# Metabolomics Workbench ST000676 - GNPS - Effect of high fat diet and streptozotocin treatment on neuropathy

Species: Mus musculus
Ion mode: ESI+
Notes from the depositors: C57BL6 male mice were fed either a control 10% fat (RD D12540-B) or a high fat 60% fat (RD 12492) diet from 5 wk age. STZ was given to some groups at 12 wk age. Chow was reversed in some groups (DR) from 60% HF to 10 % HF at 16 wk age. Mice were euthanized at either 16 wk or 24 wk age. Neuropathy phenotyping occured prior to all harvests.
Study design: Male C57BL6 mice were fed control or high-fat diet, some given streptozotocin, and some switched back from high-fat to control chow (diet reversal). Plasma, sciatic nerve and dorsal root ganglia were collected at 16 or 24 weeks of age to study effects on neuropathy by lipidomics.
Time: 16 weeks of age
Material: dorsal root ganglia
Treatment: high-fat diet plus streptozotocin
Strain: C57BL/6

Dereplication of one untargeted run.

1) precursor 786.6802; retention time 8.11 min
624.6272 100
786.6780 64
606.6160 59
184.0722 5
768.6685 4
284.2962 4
[M+H]+ of HexCer 40:0;O2, C46H91NO8; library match, given at the level the spectrum supports. Compound class: hexosylceramide.
Peaks: m/z 786.6780 C46H92NO8+ precursor; m/z 624.6272 C40H82NO3+; m/z 606.6160 C40H80NO2+; m/z 284.2962 C18H38NO+

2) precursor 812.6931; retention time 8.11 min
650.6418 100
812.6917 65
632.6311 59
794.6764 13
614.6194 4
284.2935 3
Ion C48H94NO8+, likely [M+H]+ of C48H93NO8; structure open. Class: Sphingolipids. Estimated probability 0.98.
Peaks: m/z 812.6917 C48H94NO8+ precursor; m/z 650.6418 C42H84NO3+; m/z 632.6311 C42H82NO2+; m/z 614.6194 C42H80NO+

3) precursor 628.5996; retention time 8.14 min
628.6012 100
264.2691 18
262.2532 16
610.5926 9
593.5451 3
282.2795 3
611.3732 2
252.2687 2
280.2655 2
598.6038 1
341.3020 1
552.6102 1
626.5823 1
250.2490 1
Composition C42H78NO2+; not identified further. Estimated probability 0.99.
Peaks: m/z 628.6012 C42H78NO2+ precursor; m/z 610.5926 C42H76NO+ (H2O lost); m/z 282.2795 C18H36NO+; m/z 280.2655 C18H34NO+; m/z 264.2691 C18H34N+; m/z 262.2532 C18H32N+; m/z 252.2687 C17H34N+

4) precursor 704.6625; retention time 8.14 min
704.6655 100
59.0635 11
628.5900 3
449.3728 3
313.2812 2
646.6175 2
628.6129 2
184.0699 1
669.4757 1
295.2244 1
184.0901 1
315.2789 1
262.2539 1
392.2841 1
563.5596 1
Not annotated.

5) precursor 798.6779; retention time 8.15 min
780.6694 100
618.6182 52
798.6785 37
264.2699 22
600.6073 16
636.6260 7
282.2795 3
Ion C47H92NO8+, likely [M+H]+ of C47H91NO8; structure open. Class: Sphingolipids. Estimated probability 1.00.
Peaks: m/z 798.6785 C47H92NO8+ precursor; m/z 780.6694 C47H90NO7+ (H2O lost); m/z 636.6260 C41H82NO3+; m/z 618.6182 C41H80NO2+; m/z 600.6073 C41H78NO+; m/z 264.2699 C18H34N+

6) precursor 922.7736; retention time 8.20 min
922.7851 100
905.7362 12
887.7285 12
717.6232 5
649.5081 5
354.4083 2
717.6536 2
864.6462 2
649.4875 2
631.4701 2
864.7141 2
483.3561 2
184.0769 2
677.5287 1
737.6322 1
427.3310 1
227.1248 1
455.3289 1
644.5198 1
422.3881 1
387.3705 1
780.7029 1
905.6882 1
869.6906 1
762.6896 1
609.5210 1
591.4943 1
Unknown.

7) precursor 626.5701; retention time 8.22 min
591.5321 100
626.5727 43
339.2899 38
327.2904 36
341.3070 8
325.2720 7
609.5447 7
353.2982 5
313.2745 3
Head-group and chain ions give diacylglycerol: DG 17:0_18:1, C38H72O5, [M+NH4]+.
Peaks: m/z 626.5727 C38H76NO5+ precursor; m/z 609.5447 C38H73O5+ (NH3 lost); m/z 591.5321 C38H71O4+ (H2O + NH3 lost); m/z 341.3070 C21H41O3+; m/z 339.2899 C21H39O3+; m/z 327.2904 C20H39O3+; m/z 325.2720 C20H37O3+

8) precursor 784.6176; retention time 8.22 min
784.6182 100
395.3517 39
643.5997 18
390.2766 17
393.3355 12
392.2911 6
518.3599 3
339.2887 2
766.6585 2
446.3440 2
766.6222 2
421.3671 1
Ion C45H87NO7P+, likely [M+H]+ of C45H86NO7P; structure open. Class: Glycerophospholipids. Estimated probability 0.99.
Peaks: m/z 784.6182 C45H87NO7P+ precursor; m/z 643.5997 C43H79O3+; m/z 518.3599 C27H53NO6P+; m/z 395.3517 C25H47O3+; m/z 393.3355 C25H45O3+; m/z 392.2911 C20H43NO4P+; m/z 339.2887 C21H39O3+

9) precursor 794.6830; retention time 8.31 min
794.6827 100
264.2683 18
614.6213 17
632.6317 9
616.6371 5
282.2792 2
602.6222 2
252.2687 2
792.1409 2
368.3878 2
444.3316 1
Ion C48H92NO7+, likely [M+H-H2O]+ of C48H93NO8; structure open. Class: Sphingolipids. Estimated probability 0.99.
Peaks: m/z 794.6827 C48H92NO7+ precursor; m/z 632.6317 C42H82NO2+; m/z 616.6371 C42H82NO+; m/z 614.6213 C42H80NO+; m/z 602.6222 C41H80NO+; m/z 444.3316 C24H46NO6+; m/z 368.3878 C24H50NO+; m/z 282.2792 C18H36NO+; m/z 264.2683 C18H34N+; m/z 252.2687 C17H34N+

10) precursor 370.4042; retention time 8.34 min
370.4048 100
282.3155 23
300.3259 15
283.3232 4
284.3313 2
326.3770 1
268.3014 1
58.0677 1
Composition C24H52NO+; not identified further. Class: Organonitrogen compounds. Estimated probability 0.99.
Peaks: m/z 370.4048 C24H52NO+ precursor; m/z 326.3770 C22H48N+ (C2H4O lost); m/z 300.3259 C19H42NO+ (C5H10 lost); m/z 284.3313 C19H42N+ (C5H10O lost); m/z 282.3155 C19H40N+ (C5H12O lost)

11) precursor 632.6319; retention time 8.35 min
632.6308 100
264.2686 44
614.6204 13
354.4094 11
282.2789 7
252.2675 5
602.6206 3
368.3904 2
Composition C42H82NO2+; not identified further. Class: Sphingolipids. Estimated probability 1.00.
Peaks: m/z 632.6308 C42H82NO2+ precursor; m/z 614.6204 C42H80NO+ (H2O lost); m/z 602.6206 C41H80NO+ (CH2O lost); m/z 354.4094 C24H52N+; m/z 282.2789 C18H36NO+; m/z 264.2686 C18H34N+; m/z 252.2675 C17H34N+

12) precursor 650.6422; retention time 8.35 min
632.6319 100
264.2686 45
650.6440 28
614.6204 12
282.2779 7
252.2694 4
Lipid: Cer 18:1;O2/24:0 (C42H83NO3, [M+H]+).
Peaks: m/z 650.6440 C42H84NO3+ precursor; m/z 632.6319 C42H82NO2+ (H2O lost); m/z 614.6204 C42H80NO+ (2 H2O lost); m/z 282.2779 C18H36NO+; m/z 264.2686 C18H34N+; m/z 252.2694 C17H34N+

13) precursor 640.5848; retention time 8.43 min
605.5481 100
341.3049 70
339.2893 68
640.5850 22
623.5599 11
diacylglycerol; DG 18:0_18:1; C39H74O5; [M+NH4]+. Double-bond positions are not determined.
Peaks: m/z 640.5850 C39H78NO5+ precursor; m/z 623.5599 C39H75O5+ (NH3 lost); m/z 605.5481 C39H73O4+ (H2O + NH3 lost); m/z 341.3049 C21H41O3+; m/z 339.2893 C21H39O3+

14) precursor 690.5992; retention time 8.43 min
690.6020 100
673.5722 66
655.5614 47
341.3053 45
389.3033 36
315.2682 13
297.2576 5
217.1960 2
Fragments are those of a diacylglycerol. Mass fits DG 18:0_22:4, C43H76O5, as [M+NH4]+.
Peaks: m/z 690.6020 C43H80NO5+ precursor; m/z 673.5722 C43H77O5+ (NH3 lost); m/z 655.5614 C43H75O4+ (H2O + NH3 lost); m/z 389.3033 C25H41O3+; m/z 341.3053 C21H41O3+; m/z 315.2682 C22H35O+; m/z 297.2576 C22H33+

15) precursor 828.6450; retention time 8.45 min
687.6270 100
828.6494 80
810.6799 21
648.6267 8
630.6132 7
Lipid: PE 42:2 (C47H90NO8P, [M+H]+).
Peaks: m/z 828.6494 C47H91NO8P+ precursor; m/z 687.6270 C45H83O4+; m/z 648.6267 C42H82NO3+

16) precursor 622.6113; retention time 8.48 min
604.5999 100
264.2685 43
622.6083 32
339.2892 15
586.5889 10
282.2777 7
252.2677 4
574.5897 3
Fragments are those of a ceramide. Mass fits Cer 18:1;O2/22:0, C40H79NO3, as [M+H]+.
Peaks: m/z 622.6083 C40H80NO3+ precursor; m/z 604.5999 C40H78NO2+ (H2O lost); m/z 586.5889 C40H76NO+ (2 H2O lost); m/z 339.2892 C21H39O3+; m/z 282.2777 C18H36NO+; m/z 264.2685 C18H34N+

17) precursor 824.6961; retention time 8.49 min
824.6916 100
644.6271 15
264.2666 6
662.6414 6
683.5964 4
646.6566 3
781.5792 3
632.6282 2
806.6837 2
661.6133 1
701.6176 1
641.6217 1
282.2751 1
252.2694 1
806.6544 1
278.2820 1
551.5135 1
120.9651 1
[M+H]+ of HexCer 18:1;O2/25:1, C49H93NO8 (rule-based lipid annotation).
Peaks: m/z 824.6916 C49H94NO8+ precursor; m/z 806.6837 C49H92NO7+ (H2O lost); m/z 662.6414 C43H84NO3+; m/z 661.6133 C43H81O4+; m/z 641.6217 C44H81O2+; m/z 264.2666 C18H34N+; m/z 252.2694 C17H34N+

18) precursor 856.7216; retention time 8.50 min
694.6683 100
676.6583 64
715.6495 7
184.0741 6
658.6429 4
[M+H-H2O]+ of HexCer 44:0;O4, C50H99NO10. Estimated probability 0.98.
Peaks: m/z 715.6495 C43H87O7+; m/z 694.6683 C44H88NO4+; m/z 676.6583 C44H86NO3+
